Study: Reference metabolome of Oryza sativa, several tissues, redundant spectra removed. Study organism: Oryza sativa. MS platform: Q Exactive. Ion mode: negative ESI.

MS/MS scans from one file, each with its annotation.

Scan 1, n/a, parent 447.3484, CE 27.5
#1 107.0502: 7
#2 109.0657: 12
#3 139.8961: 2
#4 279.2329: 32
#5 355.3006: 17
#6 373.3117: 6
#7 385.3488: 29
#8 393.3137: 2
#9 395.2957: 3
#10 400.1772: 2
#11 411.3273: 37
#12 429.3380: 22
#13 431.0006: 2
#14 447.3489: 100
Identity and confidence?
Ion formula C28H47O4-; adduct and structure open. Class: Steroids and steroid derivatives.
Fragment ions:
  447.3489 precursor
  429.3380 C28H45O3- loss of H2O
  411.3273 C28H43O2- loss of 2 H2O
  395.2957 C27H39O2- loss of CH8O2
  385.3488 C27H45O- loss of CH2O3
  373.3117 C25H41O2- loss of C3H6O2
  355.3006 C25H39O- loss of C3H8O3
  279.2329 C18H31O2-
  109.0657 C7H9O-
  107.0502 C7H7O-

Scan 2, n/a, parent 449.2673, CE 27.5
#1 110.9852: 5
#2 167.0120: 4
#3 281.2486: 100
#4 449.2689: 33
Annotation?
C22H42O7P-; most likely C22H43O7P as [M-H]-. No structure assigned.
Possible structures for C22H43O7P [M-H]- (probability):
  CCCCCCCCC=CCCCCCCCC(=O)OCC(O)COP(=O)(O)OC: 0.47
  CCCCCCCCC=CCCCCCCCC(=O)OC(CO)COP(=O)(O)OC: 0.17
  (2-methoxy-3-phosphonooxypropyl) (Z)-octadec-9-enoate, CCCCCCCCC=CCCCCCCCC(=O)OCC(COP(=O)(O)O)OC: 0.04
  something else: 0.32
Fragment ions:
  449.2689 precursor
  281.2486 C18H33O2-
  167.0120 C4H8O5P-
  110.9852 CH4O4P-

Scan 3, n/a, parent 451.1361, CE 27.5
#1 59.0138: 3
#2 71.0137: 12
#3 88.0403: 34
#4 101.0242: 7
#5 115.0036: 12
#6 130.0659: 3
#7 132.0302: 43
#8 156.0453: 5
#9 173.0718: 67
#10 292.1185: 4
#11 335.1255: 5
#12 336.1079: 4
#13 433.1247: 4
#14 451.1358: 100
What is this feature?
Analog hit: Indole-3-acetyl-L-aspartic acid | O=C(O)CC(NC(=O)Cc1c[nH]c2ccccc12)C(=O)O | [M-H]- | delta +162.0528 | +C6H10O5. So [M-H]- of C20H24N2O10. Treat the relationship as a lead only.
Fragment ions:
  451.1358 precursor
  433.1247 C20H21N2O9- loss of H2O
  335.1255 C16H19N2O6-
  292.1185 C15H18NO5-
  173.0718 C10H9N2O-
  156.0453 C10H6NO-
  132.0302 C4H6NO4-
  130.0659 C9H8N-
  115.0036 C4H3O4-
  88.0403 C3H6NO2-
  71.0137 C3H3O2-
  59.0138 C2H3O2-

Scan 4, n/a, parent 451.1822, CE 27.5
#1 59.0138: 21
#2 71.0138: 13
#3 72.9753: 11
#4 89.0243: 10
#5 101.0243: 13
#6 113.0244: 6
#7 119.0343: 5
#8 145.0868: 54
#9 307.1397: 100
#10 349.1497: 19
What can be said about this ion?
Tentative composition C19H31O12-.
Fragment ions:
  349.1497 C15H25O9-
  307.1397 C13H23O8-
  145.0868 C7H13O3-
  119.0343 C4H7O4-
  113.0244 C5H5O3-
  101.0243 C4H5O3-
  89.0243 C3H5O3-
  71.0138 C3H3O2-
  59.0138 C2H3O2-

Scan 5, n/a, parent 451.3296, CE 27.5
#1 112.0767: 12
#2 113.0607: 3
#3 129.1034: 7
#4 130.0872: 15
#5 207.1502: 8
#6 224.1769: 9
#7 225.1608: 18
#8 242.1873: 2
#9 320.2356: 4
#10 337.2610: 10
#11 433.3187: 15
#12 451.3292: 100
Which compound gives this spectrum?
Ion formula C24H43N4O4-; adduct and structure open.
Fragment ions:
  451.3292 precursor
  433.3187 C24H41N4O3- loss of H2O
  337.2610 C18H33N4O2-
  242.1873 C12H24N3O2-
  225.1608 C12H21N2O2-
  224.1769 C12H22N3O-
  207.1502 C12H19N2O-
  130.0872 C6H12NO2-
  129.1034 C6H13N2O-
  113.0607 C6H9O2-
  112.0767 C6H10NO-

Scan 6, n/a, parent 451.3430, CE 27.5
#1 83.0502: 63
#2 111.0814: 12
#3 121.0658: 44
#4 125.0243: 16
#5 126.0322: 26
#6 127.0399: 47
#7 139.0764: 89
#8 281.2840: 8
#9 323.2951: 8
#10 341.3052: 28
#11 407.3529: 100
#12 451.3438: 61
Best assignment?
Tentative composition C27H47O5-.
Fragment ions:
  451.3438 precursor
  407.3529 C26H47O3- loss of CO2
  341.3052 C21H41O3-
  323.2951 C21H39O2-
  281.2840 C19H37O-
  139.0764 C8H11O2-
  127.0399 C6H7O3-
  126.0322 C6H6O3-•
  125.0243 C6H5O3-
  121.0658 C8H9O-
  111.0814 C7H11O-
  83.0502 C5H7O-

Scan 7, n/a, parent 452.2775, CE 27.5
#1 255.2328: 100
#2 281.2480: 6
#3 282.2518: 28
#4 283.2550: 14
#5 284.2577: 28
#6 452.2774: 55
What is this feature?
[M-H]- of LPE 16:0, C21H44NO7P (rule-based lipid annotation). The spectrum gives chain length, not branching or attachment site.
Fragment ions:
  452.2774 precursor
  255.2328 C16H31O2-

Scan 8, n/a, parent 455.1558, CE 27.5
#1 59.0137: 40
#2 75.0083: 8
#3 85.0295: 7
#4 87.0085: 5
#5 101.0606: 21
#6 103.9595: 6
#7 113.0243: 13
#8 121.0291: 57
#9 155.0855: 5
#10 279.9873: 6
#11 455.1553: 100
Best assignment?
C21H27O11-; most likely C21H28O11 as [M-H]-. No structure assigned.
Fragment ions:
  455.1553 precursor
  121.0291 C7H5O2-
  113.0243 C5H5O3-
  101.0606 C5H9O2-
  87.0085 C3H3O3-
  85.0295 C4H5O2-
  75.0083 C2H3O3-
  59.0137 C2H3O2-
